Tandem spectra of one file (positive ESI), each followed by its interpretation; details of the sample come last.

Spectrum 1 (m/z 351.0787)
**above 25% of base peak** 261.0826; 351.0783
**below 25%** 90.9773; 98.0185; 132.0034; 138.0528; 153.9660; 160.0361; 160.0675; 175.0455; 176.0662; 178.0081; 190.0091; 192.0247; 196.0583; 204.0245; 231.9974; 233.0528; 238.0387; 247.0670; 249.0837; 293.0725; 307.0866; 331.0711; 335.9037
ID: Unknown. Eluted at 0.5 min.

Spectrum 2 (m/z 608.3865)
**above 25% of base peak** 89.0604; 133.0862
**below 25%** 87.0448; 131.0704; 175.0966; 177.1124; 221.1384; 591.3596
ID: Fragments: 177.1124 C8H17O4+, 133.0862 C6H13O3+, 89.0604 C4H9O2+, 87.0448 C4H7O2+. C26H54O14, [M+NH4]+: HO-PEG13-OH or an isomer (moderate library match). OCCOCCOCCOCCOCCOCCOCCOCCOCCOCCOCCOCCOCCO. Eluted at 4.2 min.

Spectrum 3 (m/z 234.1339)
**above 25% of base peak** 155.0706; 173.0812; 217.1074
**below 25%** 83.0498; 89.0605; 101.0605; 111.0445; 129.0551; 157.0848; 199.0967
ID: Fragments: 217.1074 C10H17O5+, 173.0812 C8H13O4+. Ion formula C10H20NO5+; adduct and structure open. Eluted at 3.8 min.

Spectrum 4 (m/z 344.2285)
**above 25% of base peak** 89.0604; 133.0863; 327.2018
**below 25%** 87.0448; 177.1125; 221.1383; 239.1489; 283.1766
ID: Peaks explained: 327.2018 C14H31O8+, 133.0863 C6H13O3+, 89.0604 C4H9O2+. [M+NH4]+ of C14H30O8: heptaethylene glycol, OCCOCCOCCOCCOCCOCCOCCO. Class: Organooxygen compounds. Eluted at 3.1 min.
Candidates for C14H30O8 [M+NH4]+, with the chance of each: heptaethylene glycol, OCCOCCOCCOCCOCCOCCOCCO 0.96; other 0.04

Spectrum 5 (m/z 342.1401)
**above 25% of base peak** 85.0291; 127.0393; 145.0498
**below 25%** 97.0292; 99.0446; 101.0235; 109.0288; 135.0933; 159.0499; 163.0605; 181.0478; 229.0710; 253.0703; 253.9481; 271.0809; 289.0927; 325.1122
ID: Fragment formulas: 163.0605 C6H11O5+, 145.0498 C6H9O4+, 127.0393 C6H7O3+, 99.0446 C5H7O2+, 97.0292 C5H5O2+, 85.0291 C4H5O2+. C12H24NO10+; most likely C12H20O10 as [M+NH4]+. No structure assigned. Eluted at 1.5 min.
Candidates for C12H20O10 [M+NH4]+, with the chance of each: bis-fructose 2',1:2,1'-dianhydride, OCC1OC2(COC3(CO2)OC(CO)C(O)C3O)C(O)C1O 0.11; OCC1OC(O)C(O)C(O)C1OC1OC2COC(C2O)C1O 0.10; OCC1OC2OCC3(OCC(O)C(O)C3O)OC2C(O)C1O 0.10; OCC1OC2OC3C(OC(CO)C(O)C3O)OC2C(O)C1O 0.10; OCC1OC2OCC3(OC(CO)C(O)C3O)OC2C(O)C1O 0.09; other 0.50

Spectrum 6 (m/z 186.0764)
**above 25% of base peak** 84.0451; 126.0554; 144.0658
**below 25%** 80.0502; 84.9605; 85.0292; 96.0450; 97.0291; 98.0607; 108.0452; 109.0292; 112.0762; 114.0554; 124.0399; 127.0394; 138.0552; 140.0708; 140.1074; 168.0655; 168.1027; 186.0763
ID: Peaks explained: 168.0655 C8H10NO3+, 144.0658 C6H10NO3+, 140.0708 C7H10NO2+, 126.0554 C6H8NO2+, 98.0607 C5H8NO+, 84.0451 C4H6NO+. Ion formula C8H12NO4+; adduct and structure open. Eluted at 0.5 min.

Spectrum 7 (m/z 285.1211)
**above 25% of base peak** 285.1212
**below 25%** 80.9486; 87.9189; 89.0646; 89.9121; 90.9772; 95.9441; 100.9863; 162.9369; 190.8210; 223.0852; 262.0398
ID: No confident match or formula. Eluted at 3.9 min.

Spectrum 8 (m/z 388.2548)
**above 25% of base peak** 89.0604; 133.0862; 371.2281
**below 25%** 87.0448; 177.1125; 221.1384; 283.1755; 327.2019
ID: Fragment formulas: 371.2281 C16H35O9+, 177.1125 C8H17O4+, 133.0862 C6H13O3+, 89.0604 C4H9O2+. [M+NH4]+ of C16H34O9: Octaethylene glycol, OCCOCCOCCOCCOCCOCCOCCOCCO. Class: Organooxygen compounds. Eluted at 3.4 min.
Candidates for C16H34O9 [M+NH4]+, with the chance of each: Octaethylene glycol, OCCOCCOCCOCCOCCOCCOCCOCCO 0.92; other 0.08

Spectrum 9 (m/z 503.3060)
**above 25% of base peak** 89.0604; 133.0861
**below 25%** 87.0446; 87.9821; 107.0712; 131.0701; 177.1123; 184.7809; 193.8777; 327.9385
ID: Assigned ions: 133.0861 C6H13O3+, 89.0604 C4H9O2+. Putatively undecaethylene glycol (C22H46O12, [M+H]+): C(COCCOCCOCCOCCOCCO)OCCOCCOCCOCCOCCO. Eluted at 3.9 min.

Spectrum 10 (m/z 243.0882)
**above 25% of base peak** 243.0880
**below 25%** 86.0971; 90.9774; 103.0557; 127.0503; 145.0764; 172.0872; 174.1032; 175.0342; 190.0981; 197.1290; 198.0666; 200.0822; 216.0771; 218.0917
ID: Peaks explained: 216.0771 C11H10N3O2+, 200.0822 C11H10N3O+, 198.0666 C11H8N3O+, 172.0872 C10H10N3+. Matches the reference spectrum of lumichrome. Formula C12H10N4O2, ion [M+H]+, structure O=c1[nH]c(=O)[nH]c2nc3cc(C)c(C)cc3nc12. Eluted at 1.6 min.

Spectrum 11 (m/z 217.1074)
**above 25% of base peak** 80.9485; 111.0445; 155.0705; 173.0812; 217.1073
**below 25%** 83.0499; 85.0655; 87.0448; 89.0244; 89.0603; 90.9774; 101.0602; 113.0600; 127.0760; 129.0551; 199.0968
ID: Main product ions: 173.0812 C8H13O4+, 155.0705 C8H11O3+, 111.0445 C6H7O2+. Ion formula C10H17O5+; adduct and structure open. Eluted at 3.8 min.

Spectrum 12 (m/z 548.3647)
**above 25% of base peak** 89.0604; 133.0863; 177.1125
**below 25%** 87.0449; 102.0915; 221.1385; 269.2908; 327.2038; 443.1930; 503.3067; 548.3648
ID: Assigned ions: 177.1125 C8H17O4+, 133.0863 C6H13O3+, 89.0604 C4H9O2+. C24H54NO12+; most likely C24H50O12 as [M+NH4]+. No structure assigned. Class: Organooxygen compounds. Eluted at 3.9 min.
Candidates for C24H50O12 [M+NH4]+, with the chance of each: CCOCCOCCOCCOCCOCCOCCOCCOCCOCCOCCOCCO (in silico) 0.13; other 0.87

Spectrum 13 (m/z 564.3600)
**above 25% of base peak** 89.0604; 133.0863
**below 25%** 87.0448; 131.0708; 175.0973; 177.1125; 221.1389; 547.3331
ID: Fragment formulas: 177.1125 C8H17O4+, 133.0863 C6H13O3+, 89.0604 C4H9O2+, 87.0448 C4H7O2+. C24H50O13, seen as [M+NH4]+. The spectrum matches dodecaethylene glycol, OCCOCCOCCOCCOCCOCCOCCOCCOCCOCCOCCOCCO (MSI level 2). Belongs to Organic oxygen compounds > Organooxygen compounds. Eluted at 4.0 min.

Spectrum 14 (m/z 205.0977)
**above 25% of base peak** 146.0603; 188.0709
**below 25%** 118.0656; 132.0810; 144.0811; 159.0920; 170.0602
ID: Neutral losses: H3N (ammonia) to 188.0709. Level 2: Tryptophan | C11H12N2O2 | [M+H]+ | NC(Cc1c[nH]c2ccccc12)C(=O)O Ambiguous: O=C(O)CNCc1c[nH]c2ccccc12 fits too. (Indoles and derivatives). Eluted at 2.1 min.

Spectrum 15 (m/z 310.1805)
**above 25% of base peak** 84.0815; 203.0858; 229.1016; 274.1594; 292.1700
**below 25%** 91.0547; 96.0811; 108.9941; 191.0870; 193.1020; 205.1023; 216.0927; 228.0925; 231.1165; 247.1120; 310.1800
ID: Fragments: 292.1700 C20H22NO+, 274.1594 C20H20N+, 84.0815 C5H10N+. Ion formula C20H24NO2+; adduct and structure open. Class: Dibenzocycloheptenes. Eluted at 4.0 min.

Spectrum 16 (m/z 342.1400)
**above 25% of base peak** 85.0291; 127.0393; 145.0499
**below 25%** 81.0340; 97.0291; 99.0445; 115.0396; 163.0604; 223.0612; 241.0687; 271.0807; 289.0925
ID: Assigned ions: 145.0499 C6H9O4+, 127.0393 C6H7O3+, 97.0291 C5H5O2+, 85.0291 C4H5O2+. C12H24NO10+; most likely C12H20O10 as [M+NH4]+. No structure assigned. Eluted at 0.6 min.
Candidates for C12H20O10 [M+NH4]+, with the chance of each: bis-fructose 2',1:2,1'-dianhydride, OCC1OC2(COC3(CO2)OC(CO)C(O)C3O)C(O)C1O 0.11; OCC1OC(O)C(O)C(O)C1OC1OC2COC(C2O)C1O 0.10; OCC1OC2OCC3(OCC(O)C(O)C3O)OC2C(O)C1O 0.10; OCC1OC2OC3C(OC(CO)C(O)C3O)OC2C(O)C1O 0.10; OCC1OC2OCC3(OC(CO)C(O)C3O)OC2C(O)C1O 0.09; other 0.50

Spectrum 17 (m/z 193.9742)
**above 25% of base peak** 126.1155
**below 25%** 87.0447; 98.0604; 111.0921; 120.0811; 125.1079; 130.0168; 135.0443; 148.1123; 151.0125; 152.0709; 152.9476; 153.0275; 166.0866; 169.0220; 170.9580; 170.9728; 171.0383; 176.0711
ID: No annotation. Eluted at 2.4 min.

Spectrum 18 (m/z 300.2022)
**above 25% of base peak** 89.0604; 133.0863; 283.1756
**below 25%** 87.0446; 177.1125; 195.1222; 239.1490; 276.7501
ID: Peaks explained: 283.1756 C12H27O7+, 239.1490 C10H23O6+, 133.0863 C6H13O3+, 89.0604 C4H9O2+. [M+NH4]+ of C12H26O7: Hexaethylene glycol, OCCOCCOCCOCCOCCOCCO. Class: Organooxygen compounds. Eluted at 2.9 min.
Candidates for C12H26O7 [M+NH4]+, with the chance of each: Hexaethylene glycol, OCCOCCOCCOCCOCCOCCO 0.95; other 0.05

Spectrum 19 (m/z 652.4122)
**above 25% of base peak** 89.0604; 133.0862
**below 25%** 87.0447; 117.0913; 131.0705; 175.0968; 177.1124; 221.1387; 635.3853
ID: Assigned ions: 177.1124 C8H17O4+, 133.0862 C6H13O3+, 89.0604 C4H9O2+. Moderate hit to HO-PEG14-OH, OCCOCCOCCOCCOCCOCCOCCOCCOCCOCCOCCOCCOCCOCCO; C28H58O15 as [M+NH4]+. The formula is firmer than the structure. Eluted at 4.3 min.

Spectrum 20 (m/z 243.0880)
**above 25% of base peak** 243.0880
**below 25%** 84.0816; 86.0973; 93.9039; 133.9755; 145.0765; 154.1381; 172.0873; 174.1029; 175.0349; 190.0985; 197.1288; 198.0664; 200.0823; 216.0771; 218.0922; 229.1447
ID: Losses: CHN (hydrogen cyanide) to 216.0771. [M+H]+, C12H10N4O2, Cc1cc2nc3[nH]c(=O)[nH]c(=O)c3nc2cc1C, lumichrome [level 2]. Belongs to Organoheterocyclic compounds / Pteridines and derivatives. Eluted at 1.3 min.

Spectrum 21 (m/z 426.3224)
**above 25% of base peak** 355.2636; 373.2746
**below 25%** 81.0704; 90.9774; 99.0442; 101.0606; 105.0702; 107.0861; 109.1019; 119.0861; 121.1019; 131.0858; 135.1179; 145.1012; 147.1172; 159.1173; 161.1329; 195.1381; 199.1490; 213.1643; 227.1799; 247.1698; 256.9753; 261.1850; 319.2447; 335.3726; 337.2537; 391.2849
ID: Fragment formulas: 373.2746 C24H37O3+, 355.2636 C24H35O2+, 337.2537 C24H33O+, 159.1173 C12H15+. Muricholic acid, CC(CCC(=O)O)C1CCC2C3C(O)C(O)C4CC(O)CCC4(C)C3CCC12C or a close isomer (C24H40O5, [M+NH4]+). Eluted at 0.9 min.
Candidates for C24H40O5 [M+NH4]+, with the chance of each: Muricholic acid, CC(CCC(=O)O)C1CCC2C3C(O)C(O)C4CC(O)CCC4(C)C3CCC12C 0.35; CC(CCC(=O)O)C1CCC2C3C(O)CC4CC(O)CCC4(C)C3C(O)CC12C 0.05; other 0.60

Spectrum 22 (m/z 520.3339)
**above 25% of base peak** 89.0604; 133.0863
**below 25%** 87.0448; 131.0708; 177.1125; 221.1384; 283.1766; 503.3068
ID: Fragments: 133.0863 C6H13O3+, 89.0604 C4H9O2+. Level 2: undecaethylene glycol | C22H46O12 | [M+NH4]+ | C(COCCOCCO)OCCOCCOCCOCCOCCOCCOCCOCCO. Class: Organic oxygen compounds / Organooxygen compounds. Eluted at 3.9 min.

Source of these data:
Organism or sample type: Mus musculus
MS platform: Q Exactive
Preparation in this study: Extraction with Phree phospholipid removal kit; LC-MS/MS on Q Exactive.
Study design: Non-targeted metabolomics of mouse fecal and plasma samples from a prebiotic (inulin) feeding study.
This injection: treatment: inulin prebiotic; material: plasma; extract: Phree phospholipid removal kit
Project: Plasma and Fecal Samples
